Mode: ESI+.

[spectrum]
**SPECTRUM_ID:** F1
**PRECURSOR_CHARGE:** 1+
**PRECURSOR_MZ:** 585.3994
86.097  1.000 "C5H12N+", 284.197  0.170 "C14H26N3O3+", 143.118  0.159 "C7H15N2O+", 171.113  0.158 "C8H15N2O2+", 72.081  0.126 "C4H10N+"
383.267  0.073 "C19H35N4O4+", 454.305  0.071, 69.070  0.060 "C5H9+", 355.271  0.054 "C18H35N4O3+", 239.175  0.052
302.209  0.052 "C14H28N3O4+", 185.166  0.044 "C10H21N2O+", 355.232  0.036, 132.103  0.033, 555.155  0.033
417.310  0.032, 506.774  0.031, 311.098  0.031
-> C28H53N6O7+; most likely C28H52N6O7 as [M+H]+. No structure assigned. (p = 0.95). Retention time: 295 s.

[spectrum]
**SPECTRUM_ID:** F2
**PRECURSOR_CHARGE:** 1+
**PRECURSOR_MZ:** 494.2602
209.133  1.000 "C16H17+", 126.022  0.635 "C2H8NO3S+", 476.249  0.529 "C26H38NO5S+", 333.223  0.396 "C24H29O+", 351.233  0.294 "C24H31O2+"
155.086  0.220 "C12H11+", 173.096  0.146 "C12H13O+", 95.086  0.145 "C7H11+", 183.117  0.135 "C14H15+", 93.070  0.122 "C7H9+"
105.070  0.115 "C8H9+", 97.065  0.113 "C6H9O+", 315.212  0.113 "C24H27+", 119.086  0.113 "C9H11+", 197.133  0.112 "C15H17+"
169.101  0.111 "C13H13+", 171.117  0.102 "C13H15+", 227.144  0.095 "C16H19O+"
-> Ion formula C26H40NO6S+; adduct and structure open. Likely class: Steroids and steroid derivatives. (p = 0.97). Retention time: 324 s.
Chance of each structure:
CC(CCC(=O)NCCS(=O)(=O)O)C1CCC2C3C(O)CC4=CC(=O)CCC4(C)C3CC(O)C12C as [M+H-H2O]+ (in silico): 12%
CC(CCC(=O)NCCS(=O)(=O)O)C1CCC2C3C=CC4=CC(=O)CCC4(C)C3CC(O)C12C as [M+H]+ (in silico): 9%
other: 79%

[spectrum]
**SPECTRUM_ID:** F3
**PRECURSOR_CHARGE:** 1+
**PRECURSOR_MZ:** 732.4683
86.097  1.000 "C5H12N+", 200.140  0.504 "C9H18N3O2+", 341.219  0.395, 228.135  0.254 "C10H18N3O3+", 120.081  0.225 "C8H10N+"
155.119  0.128 "C8H15N2O+", 183.113  0.120 "C9H15N2O2+", 141.103  0.111 "C7H13N2O+", 454.304  0.110, 313.224  0.062 "C15H29N4O3+"
282.184  0.049, 138.092  0.049 "C8H12NO+", 279.170  0.045 "C15H23N2O3+", 69.070  0.041 "C5H9+", 261.162  0.038
87.056  0.036, 98.024  0.034, 233.165  0.032
-> C37H62N7O8+; most likely C37H61N7O8 as [M+H]+. No structure assigned. (p = 0.99). Retention time: 320 s.

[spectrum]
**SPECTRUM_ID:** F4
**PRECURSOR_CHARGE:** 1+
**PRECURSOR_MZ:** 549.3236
126.022  1.000 "C2H8NO3S+", 496.274  0.758 "C26H42NO6S+", 478.265  0.456 "C26H40NO5S+", 460.252  0.212 "C26H38NO4S+", 353.248  0.165
95.086  0.149 "C7H11+", 159.117  0.125 "C12H15+", 119.086  0.125 "C9H11+", 108.012  0.122 "C2H6NO2S+", 335.239  0.118
211.149  0.118 "C16H19+", 157.102  0.117 "C12H13+", 107.086  0.104 "C8H11+", 514.288  0.099 "C26H44NO7S+", 121.102  0.097 "C9H13+"
131.086  0.093 "C10H11+", 209.133  0.092, 208.065  0.092 "C7H14NO4S+"
-> C26H49N2O8S+; most likely C26H45NO8S as [M+NH4]+. No structure assigned. Likely class: Steroids and steroid derivatives. (p = 0.83). Retention time: 286 s.
Chance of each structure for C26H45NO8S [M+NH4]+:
CC(CCC(=O)NCCS(=O)(=O)O)C1CCC2(O)C3C(O)CC4CC(O)CC(O)C4(C)C3CCC12C: 7%
CC(CCC(=O)NCCS(=O)(=O)O)C1CCC2C3C(O)CC4C(O)C(O)CCC4(C)C3CC(O)C12C: 4%
other: 89%

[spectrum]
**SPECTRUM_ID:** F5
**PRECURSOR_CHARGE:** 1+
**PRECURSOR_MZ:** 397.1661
107.050  1.000 "C7H7O+", 272.129  0.540, 165.055  0.536 "C9H9O3+", 153.055  0.326 "C8H9O3+", 285.113  0.255 "C17H17O4+"
273.113  0.218 "C16H17O4+", 133.065  0.193 "C9H9O+", 259.098  0.174 "C15H15O4+", 123.044  0.128 "C7H7O2+", 179.071  0.116 "C10H11O3+"
135.045  0.112 "C8H7O2+", 379.155  0.109 "C23H23O5+", 397.164  0.101 "C23H25O6+ precursor", 167.071  0.086 "C9H11O3+", 79.055  0.080 "C6H7+"
139.040  0.070 "C7H7O3+", 55.055  0.058 "C4H7+", 83.086  0.057 "C6H11+"
-> C23H25O6+; most likely C23H24O6 as [M+H]+. No structure assigned. Likely class: Diarylheptanoids. (p = 0.99). Retention time: 355 s.
Chance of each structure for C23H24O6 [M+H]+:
COc1cc(O)c(Cc2ccccc2O)c(O)c1C(O)CCc1ccc(O)cc1 (in silico): 9%
COc1cc(O)c(C(O)CCc2ccc(O)cc2)c(O)c1Cc1ccccc1O (in silico): 4%
other: 87%

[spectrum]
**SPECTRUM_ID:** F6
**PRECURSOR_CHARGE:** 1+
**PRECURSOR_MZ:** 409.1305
107.050  1.000 "C7H7O+", 363.124  0.554 "C22H19O5+", 257.082  0.255 "C15H13O4+", 285.078  0.217 "C16H13O5+", 269.082  0.147 "C16H13O4+"
303.087  0.142 "C16H15O6+", 79.055  0.112 "C6H7+", 256.074  0.096, 229.087  0.091 "C14H13O3+", 391.120  0.072 "C23H19O6+"
179.034  0.070 "C9H7O4+", 297.078  0.069 "C17H13O5+", 57.070  0.067 "C4H9+", 409.131  0.066 "C23H21O7+ precursor", 121.029  0.063 "C7H5O2+"
156.102  0.061, 163.039  0.059 "C9H7O3+", 233.132  0.053 "C18H17+"
-> C23H21O7+; most likely C23H20O7 as [M+H]+. No structure assigned. (p = 0.94). Retention time: 310 s.

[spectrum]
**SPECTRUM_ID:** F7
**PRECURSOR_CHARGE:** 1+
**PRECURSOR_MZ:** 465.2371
86.097  1.000 "C5H12N+", 120.081  0.257 "C8H10N+", 279.171  0.221 "C15H23N2O3+", 187.072  0.208 "C7H11N2O4+", 141.066  0.125 "C6H9N2O2+"
102.055  0.123 "C4H8NO2+", 159.077  0.112 "C6H11N2O3+", 84.045  0.089 "C4H6NO+", 300.157  0.079 "C13H22N3O5+", 166.087  0.066 "C9H12NO2+"
72.081  0.064 "C4H10N+", 124.040  0.033, 96.045  0.031, 272.162  0.030, 70.065  0.022
201.125  0.021
-> C22H33N4O7+; most likely C22H32N4O7 as [M+H]+. No structure assigned. Likely class: Polypeptides. (p = 0.98). Retention time: 257 s.

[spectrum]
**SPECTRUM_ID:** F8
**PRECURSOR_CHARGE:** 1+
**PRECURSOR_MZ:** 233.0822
139.039  1.000 "C7H7O3+", 107.050  0.524 "C7H7O+", 127.039  0.101, 233.083  0.101 "C13H13O4+ precursor", 93.034  0.049 "C6H5O+"
67.055  0.049 "C5H7+", 95.050  0.045 "C6H7O+", 79.055  0.034, 68.998  0.032 "C3HO2+", 111.044  0.031 "C6H7O2+"
161.134  0.026, 95.086  0.026, 65.039  0.024 "C5H5+", 55.018  0.024 "C3H3O+", 119.086  0.021
-> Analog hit: teadenol A | C=C1C=C(C(=O)O)OC2Cc3c(O)cc(O)cc3OC12 | [M+H]+ | delta -43.9898 | -CO2. That gives C13H12O4 ([M+H]+). Treat the relationship as a lead only. Retention time: 280 s.

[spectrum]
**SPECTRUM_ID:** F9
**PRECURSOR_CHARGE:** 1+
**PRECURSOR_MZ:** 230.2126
177.165  1.000 "C13H21+", 69.070  0.957 "C5H9+", 55.055  0.802 "C4H7+", 83.086  0.688 "C6H11+", 195.175  0.681 "C13H23O+"
121.102  0.634 "C9H13+", 97.102  0.581 "C7H13+", 212.202  0.496 "C13H26NO+", 57.070  0.426 "C4H9+", 81.070  0.404 "C6H9+"
95.086  0.393 "C7H11+", 109.102  0.389 "C8H13+", 195.138  0.378, 107.086  0.349 "C8H11+", 135.118  0.295 "C10H15+"
230.212  0.272 "C13H28NO2+ precursor", 93.070  0.263 "C7H9+", 67.055  0.262 "C5H7+"
-> C13H28NO2+; most likely C13H27NO2 as [M+H]+. No structure assigned. Likely class: Fatty Acyls. (p = 0.81). Retention time: 338 s.
Chance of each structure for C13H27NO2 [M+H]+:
NC(=O)CCCCCCCCCCCCO (in silico): 7%
13-amino-tridecanoic acid, NCCCCCCCCCCCCC(=O)O: 5%
12-aminotridecanoic acid, CC(N)CCCCCCCCCCC(=O)O: 5%
other: 83%

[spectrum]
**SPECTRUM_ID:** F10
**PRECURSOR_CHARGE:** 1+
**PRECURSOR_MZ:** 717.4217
70.065  1.000 "C4H8N+", 120.081  0.737 "C8H10N+", 86.097  0.697 "C5H12N+", 229.156  0.651 "C11H21N2O3+", 185.166  0.365 "C10H21N2O+"
72.081  0.364 "C4H10N+", 213.161  0.254 "C11H21N2O2+", 489.273  0.202 "C25H37N4O6+", 277.120  0.170, 360.228  0.111
461.278  0.071, 717.420  0.058 "C36H57N6O9+ precursor", 132.103  0.057 "C6H14NO2+", 249.124  0.051 "C13H17N2O3+", 181.098  0.046 "C9H13N2O2+"
209.092  0.045 "C10H13N2O3+", 84.045  0.044 "C4H6NO+", 358.198  0.031
-> C36H57N6O9+; most likely C36H56N6O9 as [M+H]+. No structure assigned. Likely class: Polypeptides. (p = 0.99). Retention time: 290 s.

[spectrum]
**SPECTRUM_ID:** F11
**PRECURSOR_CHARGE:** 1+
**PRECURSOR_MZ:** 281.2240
281.223  1.000 "C16H29N2O2+ precursor", 123.117  0.667 "C9H15+", 208.134  0.495 "C12H18NO2+", 81.070  0.211 "C6H9+", 84.081  0.120 "C5H10N+"
142.087  0.060 "C7H12NO2+", 57.070  0.040 "C4H9+", 67.055  0.037 "C5H7+", 95.086  0.036 "C7H11+", 180.139  0.035 "C11H18NO+"
58.066  0.030 "C3H8N+", 69.070  0.028 "C5H9+", 83.049  0.028 "C5H7O+", 97.065  0.026, 110.061  0.022
263.165  0.019, 162.128  0.019, 239.065  0.017
-> C16H29N2O2+; most likely C16H28N2O2 as [M+H]+. No structure assigned. (p = 0.94). Retention time: 259 s.
Chance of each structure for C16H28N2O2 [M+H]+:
CC(C)C1CC(=O)N(C2CC(C)(C)NC(C)(C)C2)C1=O: 23%
CCCC1CC(=O)N(C2CC(C)(C)NC(C)(C)C2)C1=O: 8%
other: 69%

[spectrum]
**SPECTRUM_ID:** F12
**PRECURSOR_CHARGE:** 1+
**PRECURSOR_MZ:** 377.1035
377.103  1.000 "C22H17O6+ precursor", 283.061  0.826 "C16H11O5+", 271.061  0.221 "C15H11O5+", 121.029  0.092 "C7H5O2+", 79.018  0.085 "C5H3O+"
213.055  0.082 "C13H9O3+", 97.065  0.058 "C6H9O+", 95.086  0.050, 81.070  0.048 "C6H9+", 283.092  0.047
55.018  0.040 "C3H3O+", 99.044  0.039 "C5H7O2+", 91.055  0.038 "C7H7+", 109.066  0.037 "C7H9O+", 241.050  0.037 "C14H9O4+"
119.086  0.036, 107.049  0.036 "C7H7O+", 109.101  0.034
-> C22H17O6+; most likely C22H16O6 as [M+H]+. No structure assigned. (p = 0.95). Retention time: 339 s.
Chance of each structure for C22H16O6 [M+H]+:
O=c1cc(-c2ccc(O)cc2)oc2c(Cc3ccccc3O)c(O)cc(O)c12 (in silico): 8%
O=c1cc(-c2ccc(O)cc2)oc2c(Cc3ccc(O)cc3)c(O)cc(O)c12: 5%
other: 87%

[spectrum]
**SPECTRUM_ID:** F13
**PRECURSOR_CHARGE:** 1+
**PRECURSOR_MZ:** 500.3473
72.081  1.000 "C4H10N+", 86.097  0.462 "C5H12N+", 256.167  0.252 "C12H22N3O3+", 245.187  0.147 "C12H25N2O3+", 157.098  0.096 "C7H13N2O2+"
341.256  0.085 "C17H33N4O3+", 369.251  0.071 "C18H33N4O4+", 129.103  0.065 "C6H13N2O+", 55.055  0.052 "C4H7+", 500.344  0.047 "C24H46N5O6+ precursor"
211.145  0.042 "C11H19N2O2+", 185.165  0.037, 213.161  0.032, 70.065  0.028, 270.184  0.022
401.276  0.021
-> C24H46N5O6+; most likely C24H45N5O6 as [M+H]+. No structure assigned. (p = 0.98). Retention time: 278 s.

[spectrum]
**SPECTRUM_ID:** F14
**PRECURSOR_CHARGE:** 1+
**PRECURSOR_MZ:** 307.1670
164.071  1.000 "C9H10NO2+", 136.076  0.593 "C8H10NO+", 124.076  0.578 "C7H10NO+", 138.092  0.396 "C8H12NO+", 182.082  0.312 "C9H12NO3+"
166.087  0.201 "C9H12NO2+", 184.098  0.143 "C9H14NO3+", 96.081  0.106 "C6H10N+", 152.071  0.094 "C8H10NO2+", 126.092  0.078 "C7H12NO+"
289.154  0.076 "C16H21N2O3+", 182.118  0.072 "C10H16NO2+", 81.070  0.067 "C6H9+", 55.055  0.048 "C4H7+", 95.086  0.045 "C7H11+"
126.023  0.042, 79.055  0.037, 286.214  0.033
-> Ion formula C16H23N2O4+; adduct and structure open. (p = 0.99). Retention time: 271 s.

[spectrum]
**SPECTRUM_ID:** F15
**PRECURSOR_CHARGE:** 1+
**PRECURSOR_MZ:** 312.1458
124.076  1.000 "C7H10NO+", 312.146  0.232 "C15H22NO6+ precursor", 166.087  0.224 "C9H12NO2+", 138.092  0.220 "C8H12NO+", 294.135  0.211 "C15H20NO5+"
96.081  0.135 "C6H10N+", 110.060  0.133 "C6H8NO+", 276.125  0.123 "C15H18NO4+", 234.113  0.104 "C13H16NO3+", 248.129  0.050 "C14H18NO3+"
126.092  0.049 "C7H12NO+", 206.119  0.045 "C12H16NO2+", 81.070  0.043 "C6H9+", 192.103  0.035, 194.118  0.034
95.086  0.030, 79.055  0.030, 55.018  0.024
-> Ion formula C15H22NO6+; adduct and structure open. (p = 0.99). Retention time: 273 s.

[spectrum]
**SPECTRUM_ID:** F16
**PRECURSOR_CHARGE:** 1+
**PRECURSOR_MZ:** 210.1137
124.076  1.000 "C7H10NO+", 210.113  0.394 "C11H16NO3+ precursor", 164.108  0.212 "C10H14NO+", 192.103  0.114 "C11H14NO2+", 96.081  0.097 "C6H10N+"
123.081  0.089 "C8H11O+", 95.086  0.088 "C7H11+", 165.092  0.076 "C10H13O2+", 110.060  0.071 "C6H8NO+", 167.095  0.051
140.108  0.044 "C8H14NO+", 122.097  0.042 "C8H12N+", 138.092  0.042 "C8H12NO+", 168.103  0.041 "C9H14NO2+", 79.054  0.029
81.070  0.029, 137.097  0.026, 111.068  0.025
-> C11H16NO3+; most likely C11H15NO3 as [M+H]+. No structure assigned. (p = 0.78). Retention time: 281 s.

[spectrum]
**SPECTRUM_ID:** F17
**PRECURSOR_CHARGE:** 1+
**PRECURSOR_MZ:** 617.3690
70.065  1.000 "C4H8N+", 120.081  0.240 "C8H10N+", 155.082  0.184 "C7H11N2O2+", 127.087  0.143 "C6H11N2O+", 141.103  0.142 "C7H13N2O+"
86.097  0.125 "C5H12N+", 617.368  0.108 "C31H49N6O7+ precursor", 169.097  0.107 "C8H13N2O2+", 447.257  0.093, 458.277  0.077 "C24H36N5O4+"
339.203  0.074 "C16H27N4O4+", 486.275  0.071, 226.119  0.054 "C10H16N3O3+", 120.066  0.053 "C4H10NO3+", 311.208  0.045
115.087  0.039, 74.060  0.034, 335.144  0.033
-> C31H49N6O7+; most likely C31H48N6O7 as [M+H]+. No structure assigned. Likely class: Polypeptides. (p = 0.98). Retention time: 286 s.

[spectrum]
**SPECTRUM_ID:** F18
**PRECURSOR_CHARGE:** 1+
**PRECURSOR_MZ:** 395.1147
107.050  1.000 "C7H7O+", 165.019  0.346 "C8H5O4+", 271.121  0.156, 255.066  0.131 "C15H11O4+", 259.060  0.126 "C14H11O5+"
395.116  0.104 "C22H19O7+ precursor", 79.054  0.102 "C6H7+", 243.066  0.098 "C14H11O4+", 272.128  0.079, 226.123  0.068
183.030  0.065 "C8H7O5+", 271.060  0.060 "C15H11O5+", 242.058  0.050, 81.070  0.049 "C6H9+", 283.061  0.048 "C16H11O5+"
301.072  0.047 "C16H13O6+", 377.102  0.046 "C22H17O6+", 349.109  0.045 "C21H17O5+"
-> C22H19O7+; most likely C22H18O7 as [M+H]+. No structure assigned. Likely class: Diarylheptanoids. (p = 0.98). Retention time: 318 s.
Chance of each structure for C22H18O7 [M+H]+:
O=C1c2c(O)cc(O)c(Cc3cccc(O)c3)c2OC(c2ccc(O)cc2)C1O: 28%
other: 72%

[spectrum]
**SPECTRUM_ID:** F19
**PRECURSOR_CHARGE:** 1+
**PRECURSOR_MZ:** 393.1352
179.035  1.000 "C9H7O4+", 299.092  0.281 "C17H15O5+", 107.050  0.137 "C7H7O+", 69.034  0.063 "C4H5O+", 137.024  0.054 "C7H5O3+"
197.046  0.045 "C9H9O5+", 79.055  0.036 "C6H7+", 203.982  0.031, 81.070  0.031, 99.044  0.030 "C5H7O2+"
93.070  0.029, 119.086  0.027, 111.045  0.026 "C6H7O2+"
-> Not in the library, but it fragments like 2',4'-dihydroxy-3'-(2-hydroxy benzyl)-6'-methoxy chalcone (COc1cc(O)c(Cc2ccccc2O)c(O)c1C(=O)C=Cc1ccccc1) offset by +15.9949 = +O. Ion C23H21O6+, neutral C23H20O6. Treat the relationship as a lead only. Retention time: 363 s.

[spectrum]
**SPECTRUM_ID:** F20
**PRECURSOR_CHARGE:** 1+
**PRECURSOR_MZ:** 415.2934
86.097  1.000 "C5H12N+", 72.081  0.455 "C4H10N+", 141.103  0.161 "C7H13N2O+", 157.134  0.150 "C8H17N2O+", 245.189  0.143 "C17H25O+"
284.198  0.121 "C14H26N3O3+", 185.129  0.120 "C9H17N2O2+", 231.171  0.117 "C11H23N2O3+", 120.081  0.110 "C8H10N+", 70.066  0.109 "C4H8N+"
300.171  0.102, 171.114  0.096 "C8H15N2O2+", 143.118  0.090 "C7H15N2O+", 159.092  0.075 "C10H11N2+", 116.071  0.069 "C5H10NO2+"
132.081  0.066 "C9H10N+", 272.176  0.065, 187.087  0.055 "C11H11N2O+"
-> C20H39N4O5+; most likely C20H38N4O5 as [M+H]+. No structure assigned. Likely class: Polypeptides. (p = 0.93). Retention time: 263 s.
Chance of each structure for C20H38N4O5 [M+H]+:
CCC(C)C(NC(=O)C(NC(=O)C(NC(=O)C(C)N)C(C)CC)C(C)C)C(=O)O (in silico): 7%
CCC(C)C(NC(=O)C(C)N)C(=O)NC(C(=O)NC(CC(C)C)C(=O)O)C(C)C (in silico): 3%
other: 90%

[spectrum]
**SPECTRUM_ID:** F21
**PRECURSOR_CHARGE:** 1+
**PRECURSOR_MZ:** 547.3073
512.270  1.000 "C26H42NO7S+", 126.022  0.583 "C2H8NO3S+", 387.253  0.500, 93.070  0.152 "C7H9+", 95.086  0.145 "C7H11+"
105.070  0.109 "C8H9+", 145.102  0.090 "C11H13+", 81.070  0.081 "C6H9+", 107.086  0.080 "C8H11+", 133.102  0.073 "C10H13+"
147.117  0.073 "C11H15+", 119.086  0.072 "C9H11+", 107.049  0.066 "C7H7O+", 159.118  0.061 "C12H15+", 109.102  0.061 "C8H13+"
121.101  0.052 "C9H13+", 91.054  0.049 "C7H7+", 323.238  0.047
-> Ion formula C26H47N2O8S+; adduct and structure open. Another ion of the same compound would help confirm this. (p = 0.93). Retention time: 310 s.

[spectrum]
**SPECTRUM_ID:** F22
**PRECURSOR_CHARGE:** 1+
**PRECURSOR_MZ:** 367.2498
253.196  1.000 "C19H25+", 313.217  0.837 "C21H29O2+", 331.228  0.628 "C21H31O3+", 295.206  0.421 "C21H27O+", 81.070  0.356 "C6H9+"
271.208  0.310 "C19H27O+", 145.101  0.297 "C11H13+", 105.070  0.292 "C8H9+", 107.086  0.272 "C8H11+", 159.117  0.262 "C12H15+"
157.102  0.205 "C12H13+", 93.070  0.192 "C7H9+", 131.086  0.190 "C10H11+", 119.086  0.190 "C9H11+", 95.086  0.185 "C7H11+"
213.164  0.184, 367.249  0.166 "C21H35O5+ precursor", 83.049  0.161 "C5H7O+"
-> C21H35O5+; most likely C21H34O5 as [M+H]+. No structure assigned. Likely class: Steroids and steroid derivatives. (p = 0.98). Retention time: 278 s.
Chance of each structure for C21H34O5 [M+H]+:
Cortolone, CC12CCC(O)CC1CCC1C2C(=O)CC2(C)C1CCC2(O)C(O)CO: 8%
CC(=O)C1(O)C(O)CC2C3CC(O)C4CC(O)CCC4(C)C3CCC21C (in silico): 5%
other: 87%

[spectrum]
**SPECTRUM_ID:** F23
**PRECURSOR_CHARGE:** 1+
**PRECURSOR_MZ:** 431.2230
151.076  1.000 "C9H11O2+", 126.022  0.350 "C2H8NO3S+", 414.195  0.244 "C20H32NO6S+", 191.107  0.167 "C12H15O2+", 289.181  0.108 "C18H25O3+"
123.081  0.087 "C8H11O+", 271.170  0.073 "C18H23O2+", 95.086  0.068 "C7H11+", 396.185  0.061 "C20H30NO5S+", 276.128  0.056 "C12H22NO4S+"
264.126  0.043, 69.070  0.043 "C5H9+", 177.091  0.042 "C11H13O2+", 81.070  0.040 "C6H9+", 123.117  0.030
222.080  0.026, 67.055  0.024, 55.055  0.024
-> C20H35N2O6S+; most likely C20H31NO6S as [M+NH4]+. No structure assigned. (p = 0.97). Retention time: 321 s.
Chance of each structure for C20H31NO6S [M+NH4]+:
Cc1c(O)cc2c(c1C)OC(C)(CCCC(C)C(=O)NCCS(=O)(=O)O)CC2 (in silico): 13%
other: 87%

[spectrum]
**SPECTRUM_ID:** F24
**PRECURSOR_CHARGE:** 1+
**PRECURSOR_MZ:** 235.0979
141.055  1.000 "C7H9O3+", 95.050  0.580 "C6H7O+", 235.097  0.390 "C13H15O4+ precursor", 123.045  0.330 "C7H7O2+", 55.018  0.316 "C3H3O+"
86.097  0.292, 107.050  0.250 "C7H7O+", 67.055  0.205 "C5H7+", 129.055  0.200 "C6H9O3+", 159.066  0.066 "C7H11O4+"
111.044  0.041 "C6H7O2+", 217.087  0.036, 97.029  0.029, 55.055  0.028, 69.034  0.027
68.998  0.026, 99.008  0.023, 121.065  0.021
-> Level 4: C13H15O4+. Retention time: 265 s.

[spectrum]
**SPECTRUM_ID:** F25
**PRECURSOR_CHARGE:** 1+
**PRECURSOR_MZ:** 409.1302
179.035  1.000 "C9H7O4+", 107.050  0.902 "C7H7O+", 315.087  0.447 "C17H15O6+", 153.055  0.344 "C8H9O3+", 167.034  0.275 "C8H7O4+"
303.086  0.263 "C16H15O6+", 197.045  0.255 "C9H9O5+", 229.087  0.224 "C14H13O3+", 149.024  0.178 "C8H5O3+", 163.039  0.176 "C9H7O3+"
257.081  0.127 "C15H13O4+", 209.044  0.104 "C10H9O5+", 95.050  0.099 "C6H7O+", 81.070  0.086 "C6H9+", 193.050  0.086 "C10H9O4+"
67.055  0.078 "C5H7+", 285.077  0.077 "C16H13O5+", 95.086  0.075 "C7H11+"
-> C23H21O7+; most likely C23H20O7 as [M+H]+. No structure assigned. Likely class: Diarylheptanoids. (p = 0.97). Retention time: 362 s.

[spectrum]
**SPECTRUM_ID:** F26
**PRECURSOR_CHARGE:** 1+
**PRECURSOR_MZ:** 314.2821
142.123  1.000 "C8H16NO+", 314.281  0.765 "C17H36N3O2+ precursor", 85.065  0.124 "C5H9O+", 156.139  0.070 "C9H18NO+", 114.092  0.061 "C6H12NO+"
57.070  0.053 "C4H9+", 72.081  0.043 "C4H10N+", 279.126  0.039, 58.066  0.035, 95.086  0.031
292.972  0.031, 135.859  0.028, 233.140  0.027, 239.880  0.025
-> C17H36N3O2+; most likely C17H35N3O2 as [M+H]+. No structure assigned. (p = 0.94). Retention time: 263 s.

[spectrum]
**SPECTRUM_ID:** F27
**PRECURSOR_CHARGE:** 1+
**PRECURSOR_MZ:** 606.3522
70.065  1.000 "C4H8N+", 279.135  0.596 "C14H19N2O4+", 86.097  0.327 "C5H12N+", 187.145  0.260 "C9H19N2O2+", 215.140  0.127 "C10H19N2O3+"
72.081  0.071 "C4H10N+", 74.060  0.058 "C3H8NO+", 101.071  0.056 "C4H9N2O+", 229.156  0.056 "C11H21N2O3+", 392.221  0.046 "C20H30N3O5+"
120.081  0.044 "C8H10N+", 142.123  0.039, 458.340  0.036, 346.246  0.035, 56.050  0.030
-> C30H48N5O8+; most likely C30H47N5O8 as [M+H]+. No structure assigned. Likely class: Polypeptides. (p = 0.95). Retention time: 268 s.

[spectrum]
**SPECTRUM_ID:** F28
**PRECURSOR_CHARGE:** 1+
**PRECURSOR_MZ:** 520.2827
86.097  1.000 "C5H12N+", 173.129  0.354 "C8H17N2O2+", 201.124  0.258 "C9H17N2O3+", 320.166  0.181 "C13H26N3O4S+", 150.059  0.090 "C5H12NO2S+"
69.070  0.069 "C5H9+", 314.209  0.066 "C15H28N3O4+", 207.080  0.061, 60.045  0.047 "C2H6NO+", 171.114  0.046 "C8H15N2O2+"
72.081  0.045 "C4H10N+", 84.081  0.043 "C5H10N+", 87.055  0.035, 128.107  0.035, 104.053  0.034
113.072  0.031, 159.078  0.028, 371.229  0.028
-> C22H42N5O7S+; most likely C22H41N5O7S as [M+H]+. No structure assigned. Likely class: Polypeptides. (p = 0.98). Retention time: 258 s.

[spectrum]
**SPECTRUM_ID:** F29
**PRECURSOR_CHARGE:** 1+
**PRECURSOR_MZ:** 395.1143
107.050  1.000 "C7H7O+", 349.108  0.645 "C21H17O5+", 255.066  0.388 "C15H11O4+", 121.029  0.106 "C7H5O2+", 227.070  0.095 "C14H11O3+"
283.063  0.086 "C16H11O5+", 243.066  0.073 "C14H11O4+", 377.105  0.064 "C22H17O6+", 242.058  0.054, 185.061  0.053 "C12H9O2+"
157.066  0.053 "C11H9O+", 215.071  0.053 "C13H11O3+", 213.055  0.051 "C13H9O3+", 79.055  0.044 "C6H7+", 149.024  0.038
159.080  0.036, 165.019  0.030, 81.071  0.028
-> C22H19O7+; most likely C22H18O7 as [M+H]+. No structure assigned. (p = 0.97). Retention time: 290 s.
Chance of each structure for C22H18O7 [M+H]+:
O=C1c2c(O)cc(O)c(Cc3cccc(O)c3)c2OC(c2ccc(O)cc2)C1O: 15%
Gericudranin E, O=C1c2c(cc(O)c(Cc3ccc(O)cc3)c2O)OC(c2ccc(O)cc2)C1O: 4%
other: 81%

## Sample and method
Sample origin: Mus musculus
Acquired on: Q Exactive
Data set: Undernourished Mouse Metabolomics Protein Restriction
